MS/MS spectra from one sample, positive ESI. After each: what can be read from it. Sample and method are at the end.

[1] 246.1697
83.0857:76 (C6H11+ loss of C6H13NO4)
93.0699:71 (C7H9+ loss of C5H15NO4)
95.0488:10
95.0856:42 (C7H11+ loss of C5H13NO4)
97.0649:47 (C6H9O+ loss of C6H15NO3)
109.1014:28
111.0806:265 (C7H11O+ loss of C5H13NO3)
113.0961:26
119.0856:125 (C9H11+ loss of C3H13NO4)
121.0651:66 (C8H9O+ loss of C4H15NO3)
133.1013:52 (C10H13+ loss of C2H11NO4)
137.0600:11
137.0961:118 (C9H13O+ loss of C3H11NO3)
139.0755:287
143.0851:13
143.1069:124 (C8H15O2+ loss of C4H9NO2)
151.1116:26
153.0911:43 (C9H13O2+ loss of C3H11NO2)
155.1068:329 (C9H15O2+ loss of C3H9NO2)
161.0962:232 (C11H13O+ loss of CH11NO3)
171.1017:1000 (C9H15O3+ loss of C3H9NO)
179.1070:184 (C11H15O2+ loss of CH9NO2)
193.1227:15
197.0807:11
197.1175:55 (C11H17O3+ loss of CH7NO)
211.1329:47 (C12H19O3+ loss of H2O + NH3)
229.1438:225 (C12H21O4+ loss of NH3)
What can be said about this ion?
Composition C12H24NO4+; not identified further. Elutes at 385 s.

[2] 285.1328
81.0702:30
91.0543:119 (C7H7+ loss of C7H14O6)
93.0700:34
105.0700:119 (C8H9+ loss of C6H12O6)
107.0857:48 (C8H11+ loss of C6H10O6)
109.0651:42 (C7H9O+ loss of C7H12O5)
119.0856:85 (C9H11+ loss of C5H10O6)
121.0649:30
121.1012:53 (C9H13+ loss of C5H8O6)
123.0803:59 (C8H11O+ loss of C6H10O5)
133.0651:70 (C9H9O+ loss of C5H12O5)
135.0805:77 (C9H11O+ loss of C5H10O5)
147.0806:138 (C10H11O+ loss of C4H10O5)
149.0964:116 (C10H13O+ loss of C4H8O5)
151.0756:221 (C9H11O2+ loss of C5H10O4)
165.0913:143 (C10H13O2+ loss of C4H8O4)
175.0755:137 (C11H11O2+ loss of C3H10O4)
177.0914:30
179.0705:948 (C10H11O3+ loss of C4H10O3)
179.1051:68
193.0861:389 (C11H13O3+ loss of C3H8O3)
203.0708:38
207.1015:111 (C12H15O3+ loss of C2H6O3)
211.0963:33
221.0812:308 (C12H13O4+ loss of C2H8O2)
225.1124:1000 (C12H17O4+ loss of C2H4O2)
239.0911:196 (C12H15O5+ loss of C2H6O)
253.1072:611 (C13H17O5+ loss of CH4O)
Which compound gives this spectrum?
C14H21O6+; most likely C14H20O6 as [M+H]+. No structure assigned. Elutes at 429 s.

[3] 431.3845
81.0701:148 (C6H9+)
83.0858:33
93.0700:58 (C7H9+)
95.0491:54 (C6H7O+)
95.0856:171 (C7H11+)
97.1016:30
107.0857:72 (C8H11+)
109.1012:133 (C8H13+)
119.0857:72 (C9H11+)
121.1017:66 (C9H13+)
123.1170:64 (C9H15+)
133.1011:32
135.1168:32
145.1015:33
147.0803:32
159.1168:31
197.0964:31
306.3149:62 (C21H40N+ loss of C3H11NO4)
324.3257:237 (C21H42NO+ loss of C3H9NO3)
365.3521:60 (C23H45N2O+ loss of CH6O3)
367.1901:64
377.3556:120
395.1864:60
395.3638:1000 (C24H47N2O2+ loss of 2 H2O)
413.1530:44
413.1966:90
413.3742:553 (C24H49N2O3+ loss of H2O)
431.3849:587 (C24H51N2O4+ precursor)
Identity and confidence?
C24H51N2O4+; most likely C24H50N2O4 as [M+H]+. No structure assigned. Elutes at 404 s.

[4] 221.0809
91.0542:31
105.0698:40 (C8H9+ loss of C4H4O4)
107.0854:21
109.0649:23
119.0856:50 (C9H11+ loss of C3H2O4)
123.0807:18
133.0648:39
133.1011:45 (C10H13+ loss of C2O4)
135.0805:20
137.0596:23
147.0805:60 (C10H11O+ loss of C2H2O3)
147.1168:31
149.0965:21
151.0753:71 (C9H11O2+ loss of C3H2O2)
161.0599:30
161.0961:71
161.1324:27
162.0674:31
175.0757:106 (C11H11O2+ loss of CH2O2)
175.1114:57
175.1481:19
179.0703:1000 (C10H11O3+ loss of C2H2O)
179.1034:31
189.1041:33
193.0858:83 (C11H13O3+ loss of CO)
203.0698:21
203.1053:34
221.0809:295 (C12H13O4+ precursor)
Identity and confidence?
Composition C12H13O4+; not identified further. Elutes at 378 s.

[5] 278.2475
79.0545:52 (C6H7+ loss of C12H25NO)
81.0701:139 (C6H9+ loss of C12H23NO)
84.0810:38 (C5H10N+ loss of C13H22O)
91.0543:35 (C7H7+ loss of C11H25NO)
93.0700:125 (C7H9+ loss of C11H23NO)
95.0856:122 (C7H11+ loss of C11H21NO)
105.0700:120 (C8H9+ loss of C10H23NO)
107.0856:143 (C8H11+ loss of C10H21NO)
109.1013:59 (C8H13+ loss of C10H19NO)
119.0857:98 (C9H11+ loss of C9H21NO)
121.1013:88 (C9H13+ loss of C9H19NO)
123.1169:53 (C9H15+ loss of C9H17NO)
124.1123:86 (C8H14N+ loss of C10H18O)
131.0856:48 (C10H11+ loss of C8H21NO)
133.1011:69 (C10H13+ loss of C8H19NO)
135.1168:42 (C10H15+ loss of C8H17NO)
138.1281:42 (C9H16N+ loss of C9H16O)
145.1013:73
147.1170:71 (C11H15+ loss of C7H17NO)
149.1329:41 (C11H17+ loss of C7H15NO)
159.1171:58
161.1327:42 (C12H17+ loss of C6H15NO)
173.1325:37
187.1483:48
201.1639:21 (C15H21+ loss of C3H11NO)
204.1379:22
260.2373:211 (C18H30N+ loss of H2O)
278.2477:1000 (C18H32NO+ precursor)
What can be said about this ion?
Composition C18H32NO+; not identified further. Elutes at 402 s.

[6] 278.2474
79.0545:44 (C6H7+ loss of C12H25NO)
81.0701:162 (C6H9+ loss of C12H23NO)
83.0857:87 (C6H11+ loss of C12H21NO)
84.0810:265 (C5H10N+ loss of C13H22O)
91.0544:55 (C7H7+ loss of C11H25NO)
93.0700:219 (C7H9+ loss of C11H23NO)
95.0857:202 (C7H11+ loss of C11H21NO)
105.0700:206 (C8H9+ loss of C10H23NO)
107.0858:123 (C8H11+ loss of C10H21NO)
109.1011:39 (C8H13+ loss of C10H19NO)
119.0856:182 (C9H11+ loss of C9H21NO)
121.1012:120 (C9H13+ loss of C9H19NO)
123.1170:30 (C9H15+ loss of C9H17NO)
124.1122:67 (C8H14N+ loss of C10H18O)
131.0857:81 (C10H11+ loss of C8H21NO)
133.1013:80 (C10H13+ loss of C8H19NO)
145.1011:99
147.1172:73 (C11H15+ loss of C7H17NO)
149.1328:51 (C11H17+ loss of C7H15NO)
159.1175:107
161.1330:111 (C12H17+ loss of C6H15NO)
162.1278:32 (C11H16N+ loss of C7H16O)
169.0857:38
173.1330:41
200.0819:101
243.2105:39 (C18H27+ loss of H2O + NH3)
260.2372:686 (C18H30N+ loss of H2O)
278.2476:1000 (C18H32NO+ precursor)
Which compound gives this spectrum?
Composition C18H32NO+; not identified further. Elutes at 438 s.

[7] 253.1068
91.0544:292 (C7H7+ loss of C6H10O5)
105.0699:321 (C8H9+ loss of C5H8O5)
107.0855:245 (C8H11+ loss of C5H6O5)
119.0859:436 (C9H11+ loss of C4H6O5)
123.0807:201 (C8H11O+ loss of C5H6O4)
133.0648:194 (C9H9O+ loss of C4H8O4)
133.1015:306 (C10H13+ loss of C3H4O5)
135.0804:222 (C9H11O+ loss of C4H6O4)
137.0964:212 (C9H13O+ loss of C4H4O4)
139.0756:267 (C8H11O2+ loss of C5H6O3)
147.0807:392 (C10H11O+ loss of C3H6O4)
149.0965:325 (C10H13O+ loss of C3H4O4)
151.0756:405 (C9H11O2+ loss of C4H6O3)
161.0966:356 (C11H13O+ loss of C2H4O4)
165.0913:298 (C10H13O2+ loss of C3H4O3)
175.0756:215 (C11H11O2+ loss of C2H6O3)
175.1119:248 (C12H15O+ loss of CH2O4)
179.0706:1000 (C10H11O3+ loss of C3H6O2)
179.1065:402 (C11H15O2+ loss of C2H2O3)
189.0919:199 (C12H13O2+ loss of CH2O2 + H2O)
189.1276:195
193.0860:682 (C11H13O3+ loss of C2H4O2)
193.1222:372
207.1378:251
221.0812:231 (C12H13O4+ loss of CH4O)
221.1176:343
225.1123:832 (C12H17O4+ loss of CO)
235.1330:403
Identity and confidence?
Composition C13H17O5+; not identified further. Elutes at 430 s.

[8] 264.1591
81.0700:14
84.0810:20
91.0544:13
105.0700:19
109.0285:836 (C6H5O2+ loss of C9H17NO)
150.0914:35
163.0756:40 (C10H11O2+ loss of C5H11NO)
191.0704:36
192.1019:80 (C11H14NO2+ loss of C4H8O)
194.1537:13
204.1025:14
204.1380:34
205.1231:22
210.1125:30
222.1490:78 (C13H20NO2+ loss of C2H2O)
232.0970:11
236.1639:38
246.1121:11
246.1487:22
247.1329:1000 (C15H19O3+ loss of NH3)
264.1592:396 (C15H22NO3+ precursor)
Which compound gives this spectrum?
Composition C15H22NO3+; not identified further. Elutes at 394 s.

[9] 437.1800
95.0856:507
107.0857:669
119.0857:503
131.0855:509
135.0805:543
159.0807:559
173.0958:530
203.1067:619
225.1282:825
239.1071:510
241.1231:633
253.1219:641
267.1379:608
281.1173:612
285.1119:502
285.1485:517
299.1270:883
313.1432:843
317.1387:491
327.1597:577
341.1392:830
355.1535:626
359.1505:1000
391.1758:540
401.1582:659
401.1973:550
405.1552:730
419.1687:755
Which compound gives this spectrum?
No confident match or formula. Elutes at 398 s.

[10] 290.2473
81.0700:141 (C6H9+)
84.0809:146 (C5H10N+)
91.0542:156 (C7H7+ loss of C12H25NO)
93.0700:282 (C7H9+ loss of C12H23NO)
95.0855:124 (C7H11+ loss of C12H21NO)
98.0964:115 (C6H12N+ loss of C13H20O)
105.0699:191 (C8H9+ loss of C11H23NO)
107.0856:273 (C8H11+ loss of C11H21NO)
109.1011:106 (C8H13+ loss of C11H19NO)
111.0805:209 (C7H11O+ loss of C12H21N)
117.0698:94 (C9H9+ loss of C10H23NO)
119.0856:209 (C9H11+ loss of C10H21NO)
121.1011:98 (C9H13+ loss of C10H19NO)
131.0854:159 (C10H11+ loss of C9H21NO)
133.1012:147 (C10H13+ loss of C9H19NO)
135.1168:68 (C10H15+ loss of C9H17NO)
138.1276:122 (C9H16N+ loss of C10H16O)
143.0857:70 (C11H11+ loss of C8H21NO)
145.1015:128
147.1169:69 (C11H15+ loss of C8H17NO)
157.1013:90
159.1170:122 (C12H15+ loss of C7H17NO)
162.1277:71 (C11H16N+ loss of C8H16O)
164.1436:344 (C11H18N+ loss of C8H14O)
206.1258:89
272.1100:71
272.2367:78 (C19H30N+ loss of H2O)
290.2471:1000 (C19H32NO+ precursor)
Which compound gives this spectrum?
Composition C19H32NO+; not identified further. Elutes at 417 s.

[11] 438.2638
105.0700:91 (C8H9+)
107.0855:49 (C8H11+)
117.0702:24 (C9H9+)
119.0858:48 (C9H11+)
131.0859:28 (C10H11+)
143.0854:28 (C11H11+)
145.1013:241
146.0966:29 (C10H12N+)
159.1169:66 (C12H15+)
160.1120:90 (C11H14N+)
169.1015:62 (C13H13+)
173.0964:94 (C12H13O+)
174.1281:203 (C12H16N+)
184.1121:25 (C13H14N+)
187.1123:141 (C13H15O+)
200.1073:276 (C13H14NO+)
215.1073:91 (C14H15O2+)
272.1646:128 (C17H22NO2+ loss of C10H14O2)
325.1428:46 (C20H21O4+ loss of C7H15N)
357.1700:48
375.1817:49
385.1650:46
389.1598:26
403.1767:88
420.1665:26
420.2549:88 (C27H34NO3+ loss of H2O)
421.1872:64
438.2645:1000 (C27H36NO4+ precursor)
What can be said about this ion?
Ion formula probably C27H36NO4+. Elutes at 387 s.

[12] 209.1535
81.0701:45 (C6H9+ loss of C7H12O2)
83.0493:44 (C5H7O+ loss of C8H14O)
93.0700:58 (C7H9+ loss of C6H12O2)
95.0494:31
95.0856:69 (C7H11+ loss of C6H10O2)
105.0699:31
107.0856:185 (C8H11+ loss of C5H10O2)
109.0649:64 (C7H9O+ loss of C6H12O)
109.1013:620 (C8H13+ loss of C5H8O2)
121.0649:50 (C8H9O+ loss of C5H12O)
121.1013:126 (C9H13+ loss of C4H8O2)
125.0963:42 (C8H13O+ loss of C5H8O)
131.0858:43 (C10H11+ loss of C3H10O2)
133.1012:57 (C10H13+ loss of C3H8O2)
135.0805:112 (C9H11O+ loss of C4H10O)
135.1169:44 (C10H15+ loss of C3H6O2)
139.1116:47 (C9H15O+ loss of C4H6O)
147.1168:93 (C11H15+ loss of C2H6O2)
149.0599:44
149.0964:105 (C10H13O+ loss of C3H8O)
149.1328:107 (C11H17+ loss of C2H4O2)
151.1119:1000 (C10H15O+ loss of C3H6O)
163.1117:38
163.1483:69 (C12H19+ loss of CH2O2)
173.1327:117 (C13H17+ loss of 2 H2O)
191.1075:33
191.1432:839 (C13H19O+ loss of H2O)
209.1535:126 (C13H21O2+ precursor)
What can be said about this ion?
Composition C13H21O2+; not identified further. Elutes at 399 s.

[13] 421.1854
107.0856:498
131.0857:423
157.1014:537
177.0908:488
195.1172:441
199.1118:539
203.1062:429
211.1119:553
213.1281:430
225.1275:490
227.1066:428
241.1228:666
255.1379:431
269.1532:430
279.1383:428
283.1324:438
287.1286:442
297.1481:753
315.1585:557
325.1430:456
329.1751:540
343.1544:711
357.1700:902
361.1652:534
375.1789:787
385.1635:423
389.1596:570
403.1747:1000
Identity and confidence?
No annotation. Elutes at 418 s.

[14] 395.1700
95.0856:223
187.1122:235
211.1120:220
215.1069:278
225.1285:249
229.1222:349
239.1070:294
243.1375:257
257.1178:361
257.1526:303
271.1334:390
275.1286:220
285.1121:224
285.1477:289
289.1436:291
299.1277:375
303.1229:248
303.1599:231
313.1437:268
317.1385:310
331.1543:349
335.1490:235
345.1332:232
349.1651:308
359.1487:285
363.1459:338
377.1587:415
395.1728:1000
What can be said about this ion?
No confident match or formula. Elutes at 392 s.

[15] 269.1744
95.0855:119 (C7H11+ loss of C8H14O4)
97.0649:383 (C6H9O+ loss of C9H16O3)
101.0596:118 (C5H9O2+ loss of C10H16O2)
107.0856:556 (C8H11+ loss of C7H14O4)
121.1011:231 (C9H13+ loss of C6H12O4)
125.0600:240 (C7H9O2+ loss of C8H16O2)
125.0962:290 (C8H13O+ loss of C7H12O3)
129.0551:125 (C6H9O3+ loss of C9H16O)
133.1016:202 (C10H13+ loss of C5H12O4)
135.0804:181 (C9H11O+ loss of C6H14O3)
149.0963:290 (C10H13O+ loss of C5H12O3)
151.1119:116 (C10H15O+ loss of C5H10O3)
163.0754:188
163.1116:121 (C11H15O+ loss of C4H10O3)
167.1069:822 (C10H15O2+ loss of C5H10O2)
175.1124:142 (C12H15O+ loss of C3H10O3)
177.0909:143
191.1069:155 (C12H15O2+ loss of C3H10O2)
191.1436:160 (C13H19O+ loss of C2H6O3)
193.1224:471 (C12H17O2+ loss of C3H8O2)
195.1020:114 (C11H15O3+ loss of C4H10O)
209.1170:124 (C12H17O3+ loss of C3H8O)
209.1526:196
211.1336:156 (C12H19O3+ loss of C3H6O)
219.1378:142 (C14H19O2+ loss of CH6O2)
233.1545:200 (C15H21O2+ loss of 2 H2O)
251.1642:1000 (C15H23O3+ loss of H2O)
269.1717:177 (C15H25O4+ precursor)
What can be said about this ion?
Composition C15H25O4+; not identified further. Elutes at 422 s.

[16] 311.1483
107.0856:197 (C8H11+)
119.0854:250 (C9H11+ loss of C7H12O6)
121.1011:213 (C9H13+ loss of C7H10O6)
145.1015:245
149.0957:192 (C10H13O+ loss of C6H10O5)
159.0805:186 (C11H11O+ loss of C5H12O5)
159.1172:245 (C12H15+ loss of C4H8O6)
163.0753:183 (C10H11O2+ loss of C6H12O4)
163.1114:215 (C11H15O+ loss of C5H8O5)
173.0959:285 (C12H13O+ loss of C4H10O5)
177.0909:209 (C11H13O2+ loss of C5H10O4)
187.1119:324 (C13H15O+ loss of C3H8O5)
191.1067:343 (C12H15O2+ loss of C4H8O4)
205.0861:418 (C12H13O3+ loss of C4H10O3)
205.1225:623 (C13H17O2+ loss of C3H6O4)
215.1064:289 (C14H15O2+ loss of C2H8O4)
219.1019:321 (C13H15O3+ loss of C3H8O3)
219.1389:218 (C14H19O2+ loss of C2H4O4)
233.1172:968 (C14H17O3+ loss of C2H6O3)
247.1328:292 (C15H19O3+ loss of CH2O2 + H2O)
251.1272:410 (C14H19O4+ loss of C2H4O2)
261.1111:204 (C15H17O4+ loss of CH6O2)
265.1430:1000 (C15H21O4+ loss of CH2O2)
275.1278:214 (C16H19O4+ loss of 2 H2O)
279.1221:233 (C15H19O5+ loss of CH4O)
279.1563:353
293.1376:459 (C16H21O5+ loss of H2O)
311.1482:500 (C16H23O6+ precursor)
Annotation?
Composition C16H23O6+; not identified further. Elutes at 391 s.

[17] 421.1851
95.0856:112 (C7H11+)
119.0856:118 (C9H11+)
133.1016:108 (C10H13+)
157.1019:139
187.1123:116 (C13H15O+)
199.1120:108 (C14H15O+)
227.1065:118 (C15H15O2+ loss of C7H14O6)
241.1227:146 (C16H17O2+ loss of C6H12O6)
265.1223:121
269.1175:123 (C17H17O3+ loss of C5H12O5)
269.1537:135 (C18H21O2+ loss of C4H8O6)
297.1475:175 (C19H21O3+ loss of C3H8O5)
301.1442:145 (C18H21O4+ loss of C4H8O4)
311.1270:128 (C19H19O4+ loss of C3H10O4)
311.1634:124 (C20H23O3+ loss of C2H6O5)
315.1586:173 (C19H23O4+ loss of C3H6O4)
325.1424:124 (C20H21O4+ loss of C2H8O4)
329.1388:125 (C19H21O5+ loss of C3H8O3)
329.1744:117 (C20H25O4+ loss of C2H4O4)
343.1546:133 (C20H23O5+ loss of C2H6O3)
357.1700:215 (C21H25O5+ loss of CH2O2 + H2O)
361.1652:116 (C20H25O6+ loss of C2H4O2)
371.1502:133 (C21H23O6+ loss of CH6O2)
375.1797:203 (C21H27O6+ loss of CH2O2)
389.1588:130 (C21H25O7+ loss of CH4O)
403.1707:212
403.2145:121
421.1847:1000 (C22H29O8+ precursor)
Which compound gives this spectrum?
C22H29O8+; most likely C22H28O8 as [M+H]+. No structure assigned. Elutes at 444 s.

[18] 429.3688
81.0701:83 (C6H9+)
83.0857:17
93.0700:21
95.0856:98 (C7H11+)
105.0699:18
107.0857:32
109.0650:17
109.1010:54 (C8H13+)
119.0857:14
121.1009:25
133.1014:18
135.1169:21
149.1330:27
151.1488:18
163.1487:20
168.1746:16
186.1856:118 (C11H24NO+)
210.1854:17
221.2016:16
228.1963:20
239.2120:1000 (C14H27N2O+ loss of C10H22O3)
257.2227:147 (C14H29N2O2+ loss of C10H20O2)
304.2993:18
322.3107:25
363.3364:25
375.3374:74 (C24H43N2O+ loss of 3 H2O)
393.3480:229 (C24H45N2O2+ loss of 2 H2O)
411.3586:199 (C24H47N2O3+ loss of H2O)
What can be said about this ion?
Composition C24H49N2O4+; not identified further. Elutes at 392 s.

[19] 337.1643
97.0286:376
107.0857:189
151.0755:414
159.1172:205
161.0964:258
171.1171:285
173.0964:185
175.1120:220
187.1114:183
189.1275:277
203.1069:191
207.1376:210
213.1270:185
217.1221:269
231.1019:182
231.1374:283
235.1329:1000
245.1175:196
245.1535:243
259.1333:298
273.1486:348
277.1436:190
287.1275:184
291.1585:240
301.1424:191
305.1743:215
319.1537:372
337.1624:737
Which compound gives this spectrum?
No confident match or formula. Elutes at 425 s.

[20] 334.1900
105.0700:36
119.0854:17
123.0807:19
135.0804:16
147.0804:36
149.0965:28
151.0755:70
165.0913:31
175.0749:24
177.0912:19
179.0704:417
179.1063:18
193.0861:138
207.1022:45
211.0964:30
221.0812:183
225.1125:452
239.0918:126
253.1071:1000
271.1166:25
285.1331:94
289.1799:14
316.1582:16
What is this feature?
Not annotated. Elutes at 432 s.

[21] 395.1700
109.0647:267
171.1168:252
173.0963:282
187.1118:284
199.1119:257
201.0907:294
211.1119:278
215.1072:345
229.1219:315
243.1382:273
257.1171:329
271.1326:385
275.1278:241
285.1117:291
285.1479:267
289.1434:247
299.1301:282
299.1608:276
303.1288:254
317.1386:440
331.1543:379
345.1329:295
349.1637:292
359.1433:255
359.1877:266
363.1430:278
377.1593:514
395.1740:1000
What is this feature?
Not annotated. Elutes at 398 s.

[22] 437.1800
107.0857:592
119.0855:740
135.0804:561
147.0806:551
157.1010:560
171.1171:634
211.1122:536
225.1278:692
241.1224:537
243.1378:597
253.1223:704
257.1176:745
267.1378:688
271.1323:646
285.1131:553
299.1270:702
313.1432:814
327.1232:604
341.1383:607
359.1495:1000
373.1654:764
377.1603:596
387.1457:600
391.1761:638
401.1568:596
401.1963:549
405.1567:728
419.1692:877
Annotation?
No annotation. Elutes at 380 s.

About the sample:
Source given for the study: environmental samples
Mass spectrometer: Q Exactive
Latitude and longitude as deposited: 34.85 N, 121.59 W
Extract: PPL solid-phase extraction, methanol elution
Material: seawater dissolved organic matter
Method: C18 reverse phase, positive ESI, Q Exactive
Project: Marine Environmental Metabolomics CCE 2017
